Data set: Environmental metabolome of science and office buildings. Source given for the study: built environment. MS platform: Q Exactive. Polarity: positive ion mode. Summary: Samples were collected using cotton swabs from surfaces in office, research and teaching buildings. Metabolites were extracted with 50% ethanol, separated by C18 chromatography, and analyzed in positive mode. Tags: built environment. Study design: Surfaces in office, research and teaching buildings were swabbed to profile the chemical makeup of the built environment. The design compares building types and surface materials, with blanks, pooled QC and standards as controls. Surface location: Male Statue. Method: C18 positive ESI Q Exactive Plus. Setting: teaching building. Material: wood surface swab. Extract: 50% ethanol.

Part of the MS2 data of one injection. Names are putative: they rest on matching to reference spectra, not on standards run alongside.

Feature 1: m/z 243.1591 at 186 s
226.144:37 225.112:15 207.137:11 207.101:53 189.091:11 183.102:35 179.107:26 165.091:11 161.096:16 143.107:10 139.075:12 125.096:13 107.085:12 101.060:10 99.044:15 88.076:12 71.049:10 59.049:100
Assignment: Composition C13H23O4+; not identified further.

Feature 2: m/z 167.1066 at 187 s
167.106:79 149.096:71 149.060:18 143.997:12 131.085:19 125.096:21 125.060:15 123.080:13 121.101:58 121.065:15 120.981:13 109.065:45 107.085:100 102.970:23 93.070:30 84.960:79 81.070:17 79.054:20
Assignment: Composition C10H15O2+; not identified further.

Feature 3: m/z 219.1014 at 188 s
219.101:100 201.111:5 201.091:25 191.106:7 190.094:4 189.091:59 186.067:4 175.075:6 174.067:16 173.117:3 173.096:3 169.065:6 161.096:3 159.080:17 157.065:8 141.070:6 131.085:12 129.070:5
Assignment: Main product ions: 201.091 C13H13O2+, 189.091 C12H13O2+, 159.080 C11H11O+. Composition C13H15O3+; not identified further.

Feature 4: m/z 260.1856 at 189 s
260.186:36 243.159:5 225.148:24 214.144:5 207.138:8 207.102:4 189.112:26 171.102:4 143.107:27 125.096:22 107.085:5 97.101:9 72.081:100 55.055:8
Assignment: Composition C13H26NO4+; not identified further.

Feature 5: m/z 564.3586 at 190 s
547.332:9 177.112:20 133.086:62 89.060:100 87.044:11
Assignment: [M+NH4]+ of dodecaethylene glycol (C24H50O13); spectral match. OCCOCCOCCOCCOCCOCCOCCOCCOCCOCCOCCOCCO. Belongs to Organic oxygen compounds / Organooxygen compounds.

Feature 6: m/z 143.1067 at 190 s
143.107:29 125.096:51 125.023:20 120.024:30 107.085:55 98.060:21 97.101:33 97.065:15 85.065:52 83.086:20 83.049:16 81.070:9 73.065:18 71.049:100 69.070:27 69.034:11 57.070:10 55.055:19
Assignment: Composition C8H15O2+; not identified further. May be an in-source fragment. Co-elutes with 4, which gives this ion as a fragment: possibly formed in the source.

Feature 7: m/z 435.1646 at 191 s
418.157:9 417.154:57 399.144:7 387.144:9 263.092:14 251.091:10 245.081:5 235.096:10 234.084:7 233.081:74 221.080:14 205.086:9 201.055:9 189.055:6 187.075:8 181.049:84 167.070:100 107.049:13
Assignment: Peaks explained: 417.154 C22H25O8+, 263.092 C14H15O5+, 233.081 C13H13O4+, 221.080 C12H13O4+, 181.049 C9H9O4+, 167.070 C9H11O3+. C22H27O9+; most likely C22H26O9 as [M+H]+. No structure assigned. Class: Furanoid lignans.
Candidates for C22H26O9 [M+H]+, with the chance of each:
Ciwujiatone, COc1cc(C(=O)C2COC(c3cc(OC)c(O)c(OC)c3)C2CO)cc(OC)c1O 45%
COc1cc(C2OCC3C2COC3(O)c2cc(OC)c(O)c(OC)c2)cc(OC)c1O (in silico) 3%
other 52%

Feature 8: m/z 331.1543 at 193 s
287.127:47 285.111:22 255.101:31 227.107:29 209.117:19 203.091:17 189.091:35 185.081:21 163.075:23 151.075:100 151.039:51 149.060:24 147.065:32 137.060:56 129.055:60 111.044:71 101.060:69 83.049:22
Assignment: Fragments: 151.075 C9H11O2+, 151.039 C8H7O3+, 137.060 C8H9O2+, 129.055 C6H9O3+, 111.044 C6H7O2+, 101.060 C5H9O2+. Composition C19H23O5+; not identified further.

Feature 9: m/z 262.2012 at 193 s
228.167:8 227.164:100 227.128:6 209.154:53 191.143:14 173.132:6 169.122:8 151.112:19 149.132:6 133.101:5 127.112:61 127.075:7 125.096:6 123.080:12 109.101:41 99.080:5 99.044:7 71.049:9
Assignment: C13H28NO4+; most likely C13H24O4 as [M+NH4]+. No structure assigned.
Candidates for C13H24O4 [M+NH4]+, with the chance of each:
CC(=O)CCC(O)C1(C)CCC(C(C)(C)O)O1 11%
other 89%

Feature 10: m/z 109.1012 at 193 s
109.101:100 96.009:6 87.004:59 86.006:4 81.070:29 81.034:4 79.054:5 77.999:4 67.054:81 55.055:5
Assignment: Composition C8H13+; not identified further. May be an in-source fragment.

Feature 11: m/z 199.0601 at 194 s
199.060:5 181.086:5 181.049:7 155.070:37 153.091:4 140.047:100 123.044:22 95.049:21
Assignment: C9H11O5+; most likely C9H10O5 as [M+H]+. No structure assigned. Class: Benzene and substituted derivatives.
Candidates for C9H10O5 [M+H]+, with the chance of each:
Syringic acid, COc1cc(C(=O)O)cc(OC)c1O 30%
3-Hydroxy-4,5-dimethoxybenzoic acid, COc1cc(C(=O)O)cc(O)c1OC 24%
other 46%

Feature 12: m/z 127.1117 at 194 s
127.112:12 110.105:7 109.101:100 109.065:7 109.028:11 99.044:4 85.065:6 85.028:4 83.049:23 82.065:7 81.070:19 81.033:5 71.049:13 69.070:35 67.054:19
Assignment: Main product ions: 109.101 C8H13+, 69.070 C5H9+. Composition C8H15O+; not identified further.

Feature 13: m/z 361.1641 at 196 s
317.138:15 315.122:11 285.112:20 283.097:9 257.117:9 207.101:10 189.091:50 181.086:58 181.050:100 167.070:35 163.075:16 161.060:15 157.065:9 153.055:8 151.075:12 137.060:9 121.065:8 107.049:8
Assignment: Fragment formulas: 181.086 C10H13O3+, 181.050 C9H9O4+. Composition C20H25O6+; not identified further.

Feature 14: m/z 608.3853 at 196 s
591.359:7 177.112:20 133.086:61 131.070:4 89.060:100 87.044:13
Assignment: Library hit: HO-PEG13-OH; C26H54O14; [M+NH4]+; OCCOCCOCCOCCOCCOCCOCCOCCOCCOCCOCCOCCOCCO.

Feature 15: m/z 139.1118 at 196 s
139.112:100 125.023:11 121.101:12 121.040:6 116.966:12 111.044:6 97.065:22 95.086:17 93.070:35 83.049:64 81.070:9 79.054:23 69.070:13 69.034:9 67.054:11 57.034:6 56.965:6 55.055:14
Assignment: Composition C9H15O+; not identified further.

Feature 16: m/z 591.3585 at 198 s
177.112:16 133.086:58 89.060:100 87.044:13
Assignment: Assigned ions: 177.112 C8H17O4+, 133.086 C6H13O3+, 89.060 C4H9O2+, 87.044 C4H7O2+. [M+H]+ of HO-PEG13-OH (C26H54O14); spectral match. OCCOCCOCCOCCOCCOCCOCCOCCOCCOCCOCCOCCOCCO

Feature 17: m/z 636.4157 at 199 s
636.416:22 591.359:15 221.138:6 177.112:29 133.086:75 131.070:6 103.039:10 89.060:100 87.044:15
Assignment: Fragment formulas: 177.112 C8H17O4+, 133.086 C6H13O3+, 89.060 C4H9O2+, 87.044 C4H7O2+. C28H62NO14+; most likely C28H58O14 as [M+NH4]+. No structure assigned. Class: Organooxygen compounds.
Candidates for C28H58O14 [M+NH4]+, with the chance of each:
CCOCCOCCOCCOCCOCCOCCOCCOCCOCCOCCOCCOCCOCCO 19%
OCCOCCOCCOCCOCCOCCOCCCCOCCOCCOCCOCCOCCOCCO (in silico) 13%
other 68%

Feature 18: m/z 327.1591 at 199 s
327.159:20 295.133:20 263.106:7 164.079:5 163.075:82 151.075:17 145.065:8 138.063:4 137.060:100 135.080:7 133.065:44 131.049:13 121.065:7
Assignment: Fragment formulas: 163.075 C10H11O2+, 137.060 C8H9O2+. Composition C20H23O4+; not identified further.

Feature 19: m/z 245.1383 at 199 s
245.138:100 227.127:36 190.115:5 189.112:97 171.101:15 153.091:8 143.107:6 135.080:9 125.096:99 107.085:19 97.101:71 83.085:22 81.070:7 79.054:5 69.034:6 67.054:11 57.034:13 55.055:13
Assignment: Main product ions: 227.127 C12H19O4+, 189.112 C9H17O4+, 125.096 C8H13O+, 97.101 C7H13+. Composition C12H21O5+; not identified further.

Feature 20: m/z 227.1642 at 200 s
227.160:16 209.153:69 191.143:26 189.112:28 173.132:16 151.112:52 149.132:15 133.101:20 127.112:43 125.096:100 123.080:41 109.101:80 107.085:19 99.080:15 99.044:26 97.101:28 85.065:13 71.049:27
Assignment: Fragment formulas: 209.153 C13H21O2+, 151.112 C10H15O+, 125.096 C8H13O+, 109.101 C8H13+. C13H23O3+; most likely C13H22O3 as [M+H]+. No structure assigned.
Candidates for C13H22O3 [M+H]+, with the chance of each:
6,6-dimethyl-2,5,10-undecanetrione, CC(=O)CCCC(C)(C)C(=O)CCC(C)=O 16%
other 84%

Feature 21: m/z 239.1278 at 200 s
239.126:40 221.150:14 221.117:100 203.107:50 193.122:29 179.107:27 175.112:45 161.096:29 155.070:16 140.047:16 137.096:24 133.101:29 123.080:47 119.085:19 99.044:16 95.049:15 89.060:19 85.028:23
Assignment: C13H19O4+; most likely C13H18O4 as [M+H]+. No structure assigned.

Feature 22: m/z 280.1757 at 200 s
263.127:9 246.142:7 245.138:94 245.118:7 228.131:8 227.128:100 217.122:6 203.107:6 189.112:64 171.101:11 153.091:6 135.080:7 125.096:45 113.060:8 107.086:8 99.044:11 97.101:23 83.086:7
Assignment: C12H26NO6+; most likely C12H22O6 as [M+NH4]+. No structure assigned.

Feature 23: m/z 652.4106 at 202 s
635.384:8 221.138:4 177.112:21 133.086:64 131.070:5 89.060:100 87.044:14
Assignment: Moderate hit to HO-PEG14-OH, OCCOCCOCCOCCOCCOCCOCCOCCOCCOCCOCCOCCOCCOCCO; C28H58O15 as [M+NH4]+. The formula is firmer than the structure.

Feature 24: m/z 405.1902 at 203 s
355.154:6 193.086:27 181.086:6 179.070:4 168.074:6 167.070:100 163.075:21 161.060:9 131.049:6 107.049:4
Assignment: Main product ions: 193.086 C11H13O3+, 167.070 C9H11O3+. Composition C22H29O7+; not identified further.

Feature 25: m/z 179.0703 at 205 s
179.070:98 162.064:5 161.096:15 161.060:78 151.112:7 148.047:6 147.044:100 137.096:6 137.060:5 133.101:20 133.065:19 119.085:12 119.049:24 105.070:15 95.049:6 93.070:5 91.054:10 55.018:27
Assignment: Assigned ions: 161.060 C10H9O2+, 147.044 C9H7O2+, 55.018 C3H3O+. C10H11O3+; most likely C10H10O3 as [M+H]+. No structure assigned.

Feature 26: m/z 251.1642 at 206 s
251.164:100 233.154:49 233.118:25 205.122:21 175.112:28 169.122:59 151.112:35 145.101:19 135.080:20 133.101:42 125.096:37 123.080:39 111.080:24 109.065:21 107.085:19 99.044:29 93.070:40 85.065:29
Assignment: Composition C15H23O3+; not identified further.

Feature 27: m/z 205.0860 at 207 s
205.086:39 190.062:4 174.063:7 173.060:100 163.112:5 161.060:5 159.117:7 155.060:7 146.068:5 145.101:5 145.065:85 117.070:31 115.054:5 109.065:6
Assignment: Composition C12H13O3+; not identified further.

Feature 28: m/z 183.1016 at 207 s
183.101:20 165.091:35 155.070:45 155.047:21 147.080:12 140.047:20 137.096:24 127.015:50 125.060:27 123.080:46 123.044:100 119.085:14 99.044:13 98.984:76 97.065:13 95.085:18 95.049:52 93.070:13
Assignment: Composition C10H15O3+; not identified further.

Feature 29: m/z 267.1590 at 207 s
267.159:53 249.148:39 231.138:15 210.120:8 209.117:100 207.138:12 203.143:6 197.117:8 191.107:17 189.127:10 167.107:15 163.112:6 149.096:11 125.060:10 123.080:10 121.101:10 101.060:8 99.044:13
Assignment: Composition C15H23O4+; not identified further.
